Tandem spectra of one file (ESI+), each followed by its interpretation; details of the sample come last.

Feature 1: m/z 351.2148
over 70%	351.2135 [C20H31O5+ precursor]
30 to 70%	71.0849 [C5H11+]
10 to 30%	99.0797 [C6H11O+] 107.0483 [C7H7O+]
up to 10%	81.0692 [C6H9+] 91.0534 [C7H7+] 105.0691 [C8H9+] 109.0640 [C7H9O+] 111.0431 [C6H7O2+] 121.0639 [C8H9O+] 133.0639 [C9H9O+] 201.0902 203.1422 [C14H19O+] 219.1008 [C13H15O3+]
Result: Composition C20H31O5+; not identified further. Retention 748 s.

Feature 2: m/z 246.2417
over 70%	246.2417 [C14H32NO2+ precursor]
10 to 30%	57.0695 [C4H9+] 70.0646 88.0750 106.0855 228.2311 [C14H30NO+]
up to 10%	56.9644 58.0647 62.0596 71.0850 [C5H11+] 85.1005 [C6H13+] 102.0906 184.2051 202.2157 [C12H28NO+]
Result: Composition C14H32NO2+; not identified further. Retention 740 s.

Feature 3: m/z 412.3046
over 70%	85.0277 [C4H5O2+]
10 to 30%	60.0803 [C3H10N+] 76.0387 [C2H6NO2+] 81.0693 [C6H9+] 86.0958 [C5H12N+] 93.0691 [C7H9+] 95.0847 [C7H11+] 159.1160 [C12H15+] 161.1312 [C12H17+] 184.0723 [C9H12O4+•] 198.9670 236.2361 [C16H30N+] 337.2504 403.2972
Result: acylcarnitine; CAR 16:2;O; C23H41NO5; [M+H]+. Retention 746 s.

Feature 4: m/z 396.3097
over 70%	85.0277 [C4H5O2+]
10 to 30%	60.0803 [C3H10N+] 396.3090 [C23H42NO4+ precursor]
up to 10%	55.0538 67.0536 69.0694 [C5H9+] 81.0692 [C6H9+] 83.0847 95.0847 [C7H11+] 109.1003 144.1010 [C7H14NO2+] 184.0715 235.2044 337.2375
Result: Composition C23H42NO4+; not identified further. Likely class: Fatty Acyls. Retention 746 s.

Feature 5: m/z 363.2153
over 70%	121.0639 [C8H9O+]
30 to 70%	363.2156 [C21H31O5+ precursor]
10 to 30%	97.0640 [C6H9O+] 109.0640 [C7H9O+] 123.0796 [C8H11O+] 145.1004 [C11H13+] 147.1160 [C11H15+] 157.1003 [C12H13+] 159.1159 [C12H15+] 241.1575 [C17H21O+] 267.1733 [C19H23O+] 269.1888 [C19H25O+] 309.1836 [C21H25O2+] 327.1943 [C21H27O3+]
Result: [M+H]+ of Hydrocortisone (C21H30O5); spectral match. CC12CCC(=O)C=C1CCC1C2C(O)CC2(C)C1CCC2(O)C(=O)CO. (Lipids and lipid-like molecules / Steroids and steroid derivatives). Retention 748 s.

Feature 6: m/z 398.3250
over 70%	85.0277 [C4H5O2+]
10 to 30%	60.0803 [C3H10N+] 398.3253 [C23H44NO4+ precursor]
up to 10%	144.1011 339.2518 381.2019
Result: Fragments are those of a acylcarnitine. Mass fits CAR 16:1, C23H43NO4, as [M+H]+. Retention 747 s.

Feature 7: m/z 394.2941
over 70%	85.0278 [C4H5O2+]
30 to 70%	394.2940 [C23H40NO4+ precursor]
10 to 30%	60.0804 [C3H10N+] 184.0725 [C9H12O4+•]
up to 10%	55.0538 [C4H7+] 67.0537 [C5H7+] 69.0694 [C5H9+] 79.0538 [C6H7+] 81.0694 [C6H9+] 93.0692 [C7H9+] 95.0849 [C7H11+] 107.0848 [C8H11+] 121.1003 [C9H13+] 281.1094
Result: CAR 16:3, C23H39NO4, [M+H]+; acylcarnitine by its class-specific fragments. Retention 745 s.

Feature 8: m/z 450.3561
over 70%	85.0272 [C4H5O2+]
30 to 70%	86.0952 [C5H12N+] 450.3542 [C27H48NO4+ precursor]
10 to 30%	60.0800 [C3H10N+] 67.0533 [C5H7+] 81.0687 [C6H9+] 95.0842 [C7H11+] 163.0134 184.0715 [C9H12O4+•] 275.1582 433.1765
up to 10%	109.0997 [C8H13+] 124.9981 393.1842
Result: Composition C27H48NO4+; not identified further. Likely class: Fatty Acyls. Retention 748 s.

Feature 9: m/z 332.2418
over 70%	85.0277 [C4H5O2+]
10 to 30%	60.0803 [C3H10N+] 332.2419 [C17H34NO5+ precursor]
up to 10%	69.0693 [C5H9+] 103.0382 135.1160 144.1010 145.0487 [C6H9O4+] 153.1265 255.1582
Result: acylcarnitine; CAR 10:0;O; C17H33NO5; [M+H]+. Retention 737 s.

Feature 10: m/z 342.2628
over 70%	85.0278 [C4H5O2+]
10 to 30%	60.0804 [C3H10N+]
up to 10%	57.0695 144.1012 183.1736 285.2053
Result: Composition C19H36NO4+; not identified further. Likely class: Fatty Acyls. Retention 744 s.

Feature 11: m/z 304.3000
over 70%	91.0534 [C7H7+] 304.2997 [C21H38N+ precursor]
30 to 70%	58.0646 [C3H8N+] 212.2361 [C14H30N+]
up to 10%	57.0694 [C4H9+] 61.0101 69.0693 [C5H9+] 81.0692 [C6H9+] 83.0847 [C6H11+] 95.0847 109.1003 135.1161 191.1783 [C14H23+] 201.0536
Result: [M]+ of C21H38N: Benzododecinium, CCCCCCCCCCCC[N+](C)(C)Cc1ccccc1, or an isomer much like it. Likely class: Benzene and substituted derivatives. Retention 744 s.
Possible structures for C21H38N [M]+ (probability): Benzododecinium, CCCCCCCCCCCC[N+](C)(C)Cc1ccccc1 0.92; none of these 0.08

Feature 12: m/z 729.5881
over 70%	184.0726 [C5H15NO4P+]
10 to 30%	86.0957 [C5H12N+] 185.0759
up to 10%	60.0803 87.0991 124.9991 [C2H6O4P+] 186.0771
Result: [M+H]+ of SM 36:2;O2, C41H81N2O6P (rule-based lipid annotation). Retention 747 s.

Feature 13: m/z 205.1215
over 70%	107.0485 [C7H7O+] 117.0692 [C9H9+] 163.0747 [C10H11O2+]
30 to 70%	91.0536 [C7H7+ benzyl/tropylium] 119.0849 [C9H11+] 159.1162 [C12H15+]
10 to 30%	55.0538 [C4H7+] 79.0537 [C6H7+] 93.0693 [C7H9+] 105.0692 [C8H9+] 131.0849 [C10H11+] 135.0798 [C9H11O+] 145.1006 [C11H13+] 205.1222 [C13H17O2+ precursor]
Result: C13H18O3, seen as [M+H-H2O]+; assigned to 2-Hydroxyibuprofen, CC(C(=O)O)c1ccc(CC(C)(C)O)cc1. Likely class: Phenylpropanoic acids. Retention 745 s.
Possible structures for C13H18O3 [M+H-H2O]+ (probability): 2-Hydroxyibuprofen, CC(C(=O)O)c1ccc(CC(C)(C)O)cc1 0.91; none of these 0.09

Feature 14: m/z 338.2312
over 70%	85.0277 [C4H5O2+]
10 to 30%	60.0803 [C3H10N+] 93.0691 [C7H9+] 135.1160 [C10H15+] 338.2319 [C19H32NO4+ precursor]
up to 10%	79.0535 [C6H7+] 81.0692 [C6H9+] 95.0847 [C7H11+] 107.0847 [C8H11+] 133.1003 [C10H13+] 144.1010 [C7H14NO2+] 149.1317 [C11H17+] 177.1266 [C12H17O+] 279.1581 [C16H23O4+]
Result: CAR 12:3, C19H31NO4, [M+H]+; acylcarnitine by its class-specific fragments. Retention 739 s.

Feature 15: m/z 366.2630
over 70%	85.0276 [C4H5O2+]
10 to 30%	60.0802 [C3H10N+] 81.0692 [C6H9+] 366.2653 [C21H36NO4+ precursor]
up to 10%	55.0538 [C4H7+] 67.0537 [C5H7+] 69.0692 [C5H9+] 91.0537 [C7H7+] 93.0690 [C7H9+] 95.0849 [C7H11+] 121.1004 [C9H13+] 281.1337 307.1884 [C18H27O4+] 348.2641
Result: acylcarnitine; CAR 14:3; C21H35NO4; [M+H]+. Retention 744 s.

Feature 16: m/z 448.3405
over 70%	85.0275 [C4H5O2+]
30 to 70%	448.3399 [C27H46NO4+ precursor]
10 to 30%	60.0802 [C3H10N+] 67.0536 [C5H7+] 81.0691 [C6H9+] 93.0690 [C7H9+] 95.0846 [C7H11+]
up to 10%	55.0537 [C4H7+] 69.0692 [C5H9+] 79.0534 [C6H7+] 107.0845 [C8H11+] 109.1002 [C8H13+] 121.1001 [C9H13+] 144.1007 [C7H14NO2+]
Result: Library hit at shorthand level: CAR 20:4 | C27H45NO4 | [M+H]+. Compound class: acylcarnitine. Retention 747 s.

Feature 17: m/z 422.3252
over 70%	85.0276 [C4H5O2+]
30 to 70%	422.3251 [C25H44NO4+ precursor]
10 to 30%	60.0802 [C3H10N+] 67.0536 [C5H7+] 81.0691 [C6H9+] 95.0846 [C7H11+] 109.1002 [C8H13+]
up to 10%	55.0538 69.0692 [C5H9+] 93.0690 107.0846 121.1002 123.1158 [C9H15+] 144.1009 [C7H14NO2+]
Result: CAR 18:3, C25H43NO4, [M+H]+; acylcarnitine by its class-specific fragments. The chain is known only by its carbons and double bonds. Retention 746 s.

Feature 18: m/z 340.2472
over 70%	85.0278 [C4H5O2+]
10 to 30%	60.0804 [C3H10N+]
up to 10%	144.1012 163.1474 181.1580 283.1895 [C16H27O4+]
Result: Composition C19H34NO4+; not identified further. Likely class: Fatty Acyls. Retention 742 s.

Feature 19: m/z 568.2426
over 70%	299.1379 [C17H19N2O3+] 568.2420 [C33H34N3O6+ precursor]
30 to 70%	282.1115 [C17H16NO3+] 287.1379 [C16H19N2O3+]
10 to 30%	227.1169 [C14H15N2O+] 253.0436 [C10H9N2O6+] 285.1227 286.1302 [C16H18N2O3+•] 300.1455 [C17H20N2O3+•] 435.1924 [C30H27O3+] 490.2108 495.2137 [C32H31O5+] 508.2205 [C31H30N3O4+] 550.2315 [C33H32N3O5+]
Result: Ion C33H34N3O6+, likely [M+H]+ of C33H33N3O6; structure open. Likely class: Tetrapyrroles and derivatives. Retention 740 s.

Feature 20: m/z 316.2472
over 70%	85.0277 [C4H5O2+]
10 to 30%	60.0804 [C3H10N+] 316.2474 [C17H34NO4+ precursor]
up to 10%	144.1011 [C7H14NO2+] 155.1422 [C10H19O+] 257.1738 [C14H25O4+]
Result: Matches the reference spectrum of CAR 10:0: C17H33NO4, ion [M+H]+. (acylcarnitine). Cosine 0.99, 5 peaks. Retention 741 s.

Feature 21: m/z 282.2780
over 70%	57.0695 [C4H9+]
30 to 70%	71.0850 [C5H11+]
10 to 30%	55.0539 [C4H7+] 58.0728 60.0440 [C2H6NO+] 60.0804 [C3H10N+] 67.0537 [C5H7+] 69.0693 [C5H9+] 72.0883 81.0693 [C6H9+] 83.0849 [C6H11+] 85.1005 [C6H13+] 95.0848 [C7H11+] 254.2832 [C17H36N+]
Result: Composition C18H36NO+; not identified further. Retention 748 s.

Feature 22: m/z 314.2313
over 70%	85.0277 [C4H5O2+]
30 to 70%	86.0311
10 to 30%	60.0804 [C3H10N+]
up to 10%	61.0837 69.0693 144.1010 256.1616
Result: Fragments are those of a acylcarnitine. Mass fits CAR 10:1, C17H31NO4, as [M+H]+. Retention 739 s.

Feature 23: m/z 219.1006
over 70%	95.0484 [C6H7O+]
30 to 70%	105.0440
10 to 30%	77.0380 [C6H5+] 140.9996 173.0953 [C12H13O+] 203.1421
up to 10%	117.0691 [C9H9+] 119.0848 [C9H11+] 121.1004 [C9H13+] 133.1004 [C10H13+] 145.1004 [C11H13+] 155.0847 [C12H11+] 163.0745 [C10H11O2+] 219.1003 [C13H15O3+ precursor]
Result: Composition C13H15O3+; not identified further. Retention 745 s.

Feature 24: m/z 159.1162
over 70%	117.0691 [C9H9+] 159.1161 [C12H15+ precursor]
30 to 70%	91.0535 [C7H7+] 129.0690 [C10H9+] 131.0848 [C10H11+]
10 to 30%	55.0538 [C4H7+] 103.0534 [C8H7+] 105.0691 [C8H9+] 115.0535 [C9H7+] 116.0614 [C9H8+•] 119.0848 [C9H11+] 130.0770 [C10H10+•] 144.0562 144.0925 [C11H12+•]
Result: Composition C12H15+; not identified further. May be an in-source fragment. Retention 746 s.

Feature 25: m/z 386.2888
over 70%	85.0282 [C4H5O2+]
10 to 30%	60.0806 [C3H10N+] 86.0962 [C5H12N+]
up to 10%	57.0697 [C4H9+] 71.0853 [C5H11+] 73.0466 91.0570 95.0854 [C7H11+] 97.0646 [C6H9O+] 285.0102 311.1899 327.2527 339.2212 355.0701
Result: Level 3: CAR 14:1;O | C21H39NO5 | [M+H]+. The places of the oxygens and of any double bond are not determined. Retention 745 s.

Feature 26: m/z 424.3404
over 70%	85.0276 [C4H5O2+]
30 to 70%	424.3405 [C25H46NO4+ precursor]
10 to 30%	60.0802 [C3H10N+]
up to 10%	55.0537 [C4H7+] 69.0692 [C5H9+] 81.0691 83.0847 [C6H11+] 95.0846 97.1003 144.1008 [C7H14NO2+]
Result: Composition C25H46NO4+; not identified further. Likely class: Fatty Acyls. Retention 747 s.

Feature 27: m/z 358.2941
over 70%	85.0277 [C4H5O2+]
10 to 30%	60.0803 [C3H10N+] 344.9756 358.2943 [C20H40NO4+ precursor]
up to 10%	57.0694 [C4H9+] 67.0537 [C5H7+] 69.0693 71.0849 [C5H11+] 73.0462 81.0692 [C6H9+] 87.0433 [C4H7O2+] 88.0751 [C4H10NO+] 95.0847 [C7H11+] 299.2208
Result: Fragments are those of a acylcarnitine. Mass fits CAR 13:0, C20H39NO4, as [M+H]+. Branching and the place of the chain on the backbone are not determined. Retention 745 s.

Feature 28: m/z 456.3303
over 70%	85.0278 [C4H5O2+]
10 to 30%	60.0804 [C3H10N+] 315.2521
up to 10%	69.0693 81.0693 [C6H9+] 83.0848 95.0849 [C7H11+] 109.1006 121.1004 135.1162 144.1011 [C7H14NO2+] 233.2253 251.2361 [C17H31O+] 381.2629
Result: [M+H]+ of CAR 18:2;O2, C25H45NO6 (rule-based lipid annotation). Only the carbons, unsaturation and extra oxygens of the chain are known. Retention 744 s.

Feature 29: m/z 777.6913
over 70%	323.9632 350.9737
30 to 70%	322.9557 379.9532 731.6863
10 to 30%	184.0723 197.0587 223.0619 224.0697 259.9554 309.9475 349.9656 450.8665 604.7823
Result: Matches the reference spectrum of Thyroxine. Formula C15H11I4NO4, ion [M+H]+, structure NC(Cc1cc(I)c(Oc2cc(I)c(O)c(I)c2)c(I)c1)C(=O)O. Class: Organic acids and derivatives > Carboxylic acids and derivatives. Retention 745 s.

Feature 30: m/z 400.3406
over 70%	85.0275 [C4H5O2+]
30 to 70%	400.3405 [C23H46NO4+ precursor]
10 to 30%	60.0802 [C3H10N+]
up to 10%	144.1008 239.2357 341.2672 [C20H37O4+]
Result: Composition C23H46NO4+; not identified further. Likely class: Fatty Acyls. Retention 748 s.

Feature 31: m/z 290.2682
over 70%	242.2467 [C15H32NO+] 290.2678 [C16H36NO3+ precursor]
30 to 70%	88.0749 [C4H10NO+]
10 to 30%	56.0490 [C3H6N+] 57.0694 [C4H9+] 58.0647 [C3H8N+] 74.0594 [C3H8NO+] 118.0853 [C5H12NO2+] 122.0803 [C4H12NO3+]
up to 10%	60.0439 71.0849 [C5H11+] 81.0690 201.0535 272.2573 [C16H34NO2+]
Result: Composition C16H36NO3+; not identified further. Likely class: Organonitrogen compounds. Retention 743 s.

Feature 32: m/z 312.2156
over 70%	85.0276 [C4H5O2+]
30 to 70%	57.0694 [C4H9+] 71.0848 [C5H11+] 299.0605
10 to 30%	57.0330 [C3H5O+] 69.0692 [C5H9+] 81.0691 [C6H9+] 83.0847 [C6H11+] 85.1004 [C6H13+] 86.0309 95.0847 [C7H11+] 283.0292
up to 10%	67.0536 [C5H7+] 109.1003 [C8H13+]
Result: Composition C17H30NO4+; not identified further. Retention 738 s.

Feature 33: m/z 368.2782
over 70%	106.0644 [C7H8N+]
30 to 70%	85.0277 [C4H5O2+] 120.0800 [C8H10N+] 130.0643 [C9H8N+] 158.0592 [C10H8NO+] 200.0697
10 to 30%	86.0311 176.0695 [C10H10NO2+]
up to 10%	60.0803 [C3H10N+] 100.0749 [C5H10NO+] 182.0593 254.1165 305.1275 323.1386
Result: Composition C21H38NO4+; not identified further. Likely class: Fatty Acyls. Retention 744 s.

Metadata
Organism: Homo sapiens
MS platform: Orbitrap Fusion Lumos
Study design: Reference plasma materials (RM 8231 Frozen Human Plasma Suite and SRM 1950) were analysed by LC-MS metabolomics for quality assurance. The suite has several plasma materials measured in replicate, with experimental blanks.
Sample metadata: material: plasma (NIST RM 8231 suite); extract: cold ethanol protein precipitation; method: C18 HSS T3, positive mode; group: suite 3 material C
Dataset: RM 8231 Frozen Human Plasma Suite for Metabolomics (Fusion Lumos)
